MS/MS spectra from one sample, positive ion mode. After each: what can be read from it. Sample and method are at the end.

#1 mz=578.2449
strong, above 10% of base peak: 126.0191; 145.1000 [C11H13+]; 147.1165 [C11H15+]; 159.1139 [C12H15+]; 161.1305 [C12H17+]; 185.1300 [C14H17+]; 199.1422; 208.0620 [C7H14NO4S+]; 209.1286 [C16H17+]; 211.1458 [C16H19+]; 213.1611 [C16H21+]; 225.1645; 227.1393 [C16H19O+]; 227.1801; 319.2402; 320.2471; 337.2519; 338.2530; 355.2573 [C24H35O2+]; 462.2614; 463.2706 [C23H43O7S+]; 480.2749 [C26H42NO5S+ (H2O4S lost)]
Assignment: Ion formula C26H44NO9S2+; adduct and structure open. Observed at 3.9 min.

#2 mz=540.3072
strong, above 10% of base peak: 104.1057 [C5H14NO+]; 184.0717 [C5H15NO4P+]; 502.2243; 520.2435; 538.2493
weak, below 10%: 107.0870; 124.9983 [C2H6O4P+]; 126.0202; 128.0657; 148.0044; 185.0725; 258.1137; 395.2498; 413.2679 [C26H37O4+]; 415.2724; 464.2780; 484.2369 [C24H39NO7P+ (C4H8 lost)]; 503.2287; 521.2411; 522.2480; 538.1696; 540.3041 [precursor]
Assignment: lysophosphatidylcholine; LPC 20:6; C28H46NO7P; [M+H]+. Observed at 4.7 min.

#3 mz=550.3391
strong, above 10% of base peak: 399.3232 [C24H47O2S+]; 400.3248; 417.3331 [C24H49O3S+]; 418.3374
weak, below 10%: 109.1017; 133.0993; 145.0950; 159.1179 [C9H19S+]; 161.1316; 175.1493; 184.0700; 199.1481; 213.1617 [C16H21+]; 227.1794; 241.1926; 253.1950; 255.2080 [C19H27+]; 291.2305; 381.3118 [C24H45OS+]; 382.3230; 401.3314; 419.3372
Assignment: Ion formula C27H52NO8S+; adduct and structure open. Observed at 4.8 min.

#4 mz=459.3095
strong, above 10% of base peak: 115.0392 [C5H7O3+]; 121.0984 [C9H13+]; 143.0816; 145.0985 [C11H13+]; 159.1199; 171.1156 [C13H15+]; 183.1187; 185.0802 [C9H13O4+]; 185.1323 [C14H17+]; 213.1660; 225.1637 [C17H21+]; 227.1718; 239.1807; 241.1712; 253.1917 [C19H25+]; 254.2004; 255.2123; 333.1687 [C19H25O5+]; 333.2195; 359.2155 [C22H31O4+]; 441.2974 [C28H41O4+ (H2O lost)]; 442.3017
Assignment: Ion formula C28H43O5+; adduct and structure open. Observed at 5.0 min.

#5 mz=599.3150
strong, above 10% of base peak: 155.0074 [C3H8O5P+]; 339.2864 [C21H39O3+]; 340.2867
weak, below 10%: 98.9823 [H4O4P+]; 107.0833; 109.0967; 121.0959; 123.1116; 135.1170 [C10H15+]; 173.0197; 184.0756; 198.9729; 247.2412; 261.0318; 265.2556; 335.0472; 340.2315
Assignment: C27H52O12P+; most likely C27H51O12P as [M+H]+. No structure assigned. Observed at 6.2 min.

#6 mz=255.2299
strong, above 10% of base peak: 95.0840 [C7H11+]; 96.0809; 97.0650 [C6H9O+]; 97.0982; 105.0674 [C8H9+]; 107.0838 [C8H11+]; 109.0966; 111.0805 [C7H11O+]; 111.1123; 121.0992 [C9H13+]; 122.1037; 123.1186; 125.0920; 135.1146 [C10H15+]; 137.1272; 139.1097 [C9H15O+]; 149.1282; 153.1246 [C10H17O+]; 163.1418; 178.1655; 219.2109 [C16H27+ (2 H2O lost)]; 237.2187 [C16H29O+ (H2O lost)]
Assignment: Ion formula C16H31O2+; adduct and structure open. Observed at 7.1 min.

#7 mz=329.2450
strong, above 10% of base peak: 105.0683 [C8H9+]; 107.0830 [C8H11+]; 117.0667; 119.0829 [C9H11+]; 121.0988 [C9H13+]; 131.0833 [C10H11+]; 133.0993 [C10H13+]; 143.0844 [C11H11+]; 145.0997 [C11H13+]; 147.1144 [C11H15+]; 157.0997 [C12H13+]; 159.1126; 161.1299 [C12H17+]; 169.0965; 171.1153 [C13H15+]; 173.1311 [C13H17+]; 175.1465 [C13H19+]; 185.1295 [C14H17+]; 187.1477 [C14H19+]; 201.1609 [C15H21+]; 215.1773 [C16H23+]; 329.2444
Assignment: C22H32O2, [M+H]+: FA 22:6 or an isomer (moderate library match). Observed at 7.1 min.

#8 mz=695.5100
strong, above 10% of base peak: 146.9796; 512.4398; 513.4434; 636.4338 [C34H64NNaO6P+ (C3H9N lost)]; 637.4393; 695.5128
weak, below 10%: 164.9945; 184.0732; 301.2051; 351.2368; 363.2902; 415.1864; 472.4402; 490.4477; 512.3246; 513.2817; 514.4410; 637.3602; 638.4396; 692.4439; 693.4596
Assignment: C37H73N2NaO6P+; most likely C37H73N2O6P as [M+Na]+. No structure assigned. Observed at 7.5 min.

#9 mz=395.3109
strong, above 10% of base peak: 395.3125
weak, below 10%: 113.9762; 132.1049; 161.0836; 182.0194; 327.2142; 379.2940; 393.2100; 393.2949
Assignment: No annotation. Observed at 7.6 min.

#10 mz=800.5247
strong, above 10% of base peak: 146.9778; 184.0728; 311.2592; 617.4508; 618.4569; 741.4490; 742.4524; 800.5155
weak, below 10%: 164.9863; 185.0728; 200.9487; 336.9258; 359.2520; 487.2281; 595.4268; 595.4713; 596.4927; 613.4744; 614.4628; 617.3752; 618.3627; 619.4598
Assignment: Ion formula C44H76NNaO8P+; adduct and structure open. Observed at 8.6 min.

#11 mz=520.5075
strong, above 10% of base peak: 236.2340 [C16H30N+]; 237.2428; 252.2679 [C17H34N+]; 264.2644 [C18H34N+]; 265.2692; 282.2747 [C18H36NO+]
weak, below 10%: 104.1041; 111.1034; 224.2326; 253.2573; 254.2262; 264.1962; 266.2747; 282.2334; 308.2637; 516.3895; 517.3854
Assignment: [M+H-H2O]+ of Cer 34:1;O2, C34H67NO3 (rule-based lipid annotation). Only the total of carbons and double bonds is known. Observed at 9.4 min.

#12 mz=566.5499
strong, above 10% of base peak: 236.2343 [C16H30N+]; 252.2657 [C17H34N+]; 264.2654 [C18H34N+]; 265.2653; 282.2784 [C18H36NO+]
weak, below 10%: 158.9621; 224.2364; 226.9511; 237.2355; 253.2641; 254.2427 [C16H32NO+]; 283.2780; 284.2897; 548.5346 [C36H70NO2+ (H2O lost)]; 549.5361
Assignment: ceramide; Cer 36:1;O2; C36H71NO3; [M+H]+. Observed at 9.9 min.

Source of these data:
Source given for the study: animalia
Acquired on: maXis
Preparation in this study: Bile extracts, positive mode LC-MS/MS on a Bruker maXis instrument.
Method: positive mode LC-MS/MS, maXis
Material: bile
Title: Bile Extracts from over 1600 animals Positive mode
Keywords: Bile Acids, Animals, Bile Salts
Repository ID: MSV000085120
